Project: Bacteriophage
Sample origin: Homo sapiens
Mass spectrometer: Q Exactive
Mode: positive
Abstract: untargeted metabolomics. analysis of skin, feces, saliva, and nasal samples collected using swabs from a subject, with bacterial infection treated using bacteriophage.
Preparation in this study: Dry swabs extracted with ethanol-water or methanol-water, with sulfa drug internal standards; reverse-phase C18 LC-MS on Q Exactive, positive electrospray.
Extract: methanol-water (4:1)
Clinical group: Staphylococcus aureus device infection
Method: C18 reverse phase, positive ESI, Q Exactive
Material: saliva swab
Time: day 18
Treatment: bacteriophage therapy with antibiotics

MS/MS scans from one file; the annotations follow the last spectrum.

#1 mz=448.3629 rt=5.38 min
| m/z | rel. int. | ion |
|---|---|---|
| 254.2482 | 100 | C16H32NO+ |
| 149.0600 | 29 | C9H9O2+ |
| 163.0755 | 25 | C10H11O2+ |
| 105.0336 | 11 | C7H5O+ |
| 298.2745 | 5 | C18H36NO2+ |
| 342.3004 | 5 | C20H40NO3+ |
#2 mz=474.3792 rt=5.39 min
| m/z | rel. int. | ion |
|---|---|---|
| 324.2901 | 100 | C20H38NO2+ |
| 306.2792 | 55 |  |
| 474.3853 | 21 |  |
| 254.2484 | 19 | C16H32NO+ |
| 194.1393 | 8 | C8H20NO4+ |
| 105.0335 | 8 | C7H5O+ |
| 226.2171 | 8 | C14H28NO+ |
| 182.1543 | 7 | C11H20NO+ |
| 163.0762 | 5 | C10H11O2+ |
| 121.1016 | 5 | C9H13+ |
| 324.1491 | 5 |  |
| 89.0599 | 5 |  |
| 97.1014 | 5 | C7H13+ |
| 70.0656 | 4 | C4H8N+ |
#3 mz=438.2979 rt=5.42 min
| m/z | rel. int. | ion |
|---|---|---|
| 266.2846 | 100 | C18H36N+ |
| 284.2952 | 44 | C18H38NO+ |
| 438.2985 | 19 | C21H45NO6P+ (precursor) |
| 420.2879 | 18 | C21H43NO5P+ |
| 84.0810 | 11 | C5H10N+ |
| 155.0106 | 6 | C3H8O5P+ |
| 364.2617 | 6 | C18H39NO4P+ |
#4 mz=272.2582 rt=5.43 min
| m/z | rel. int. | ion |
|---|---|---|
| 62.0606 | 100 | C2H8NO+ |
| 255.2321 | 14 |  |
| 272.2587 | 12 | C16H34NO2+ (precursor) |
| 57.0704 | 7 | C4H9+ |
| 71.0859 | 7 | C5H11+ |
| 254.2482 | 5 | C16H32NO+ |
| 95.0856 | 5 | C7H11+ |
| 85.1014 | 4 | C6H13+ |
#5 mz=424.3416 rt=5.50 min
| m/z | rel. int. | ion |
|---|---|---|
| 85.0287 | 100 | C4H5O2+ |
| 424.3428 | 50 | C25H46NO4+ (precursor) |
| 60.0813 | 16 | C3H10N+ |
| 69.0703 | 7 | C5H9+ |
| 199.1695 | 7 | C12H23O2+ |
| 95.0856 | 5 | C7H11+ |
| 83.0858 | 5 | C6H11+ |
| 97.1012 | 4 |  |
| 55.0548 | 4 |  |
| 144.1023 | 4 |  |
| 81.0702 | 3 |  |

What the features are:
1 (448.3629): Best ion formula, uncertain: C24H50NO6+.
2 (474.3792): Ion formula C26H52NO6+; adduct and structure open. Another ion of the same compound would help confirm this.
3 (438.2979): LPE O-16:1, C21H44NO6P, [M+H]+ (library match). Double-bond position and branching are not determined. Class: ether lysophosphatidylethanolamine.
4 (272.2582): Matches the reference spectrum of Myristoyl Ethanolamide. Formula C16H33NO2, ion [M+H]+, structure CCCCCCCCCCCCCC(=O)NCCO. Chain, branch and double-bond positions are not determined. Class: Organic nitrogen compounds / Organonitrogen compounds.
5 (424.3416): Ion formula C25H46NO4+; adduct and structure open.
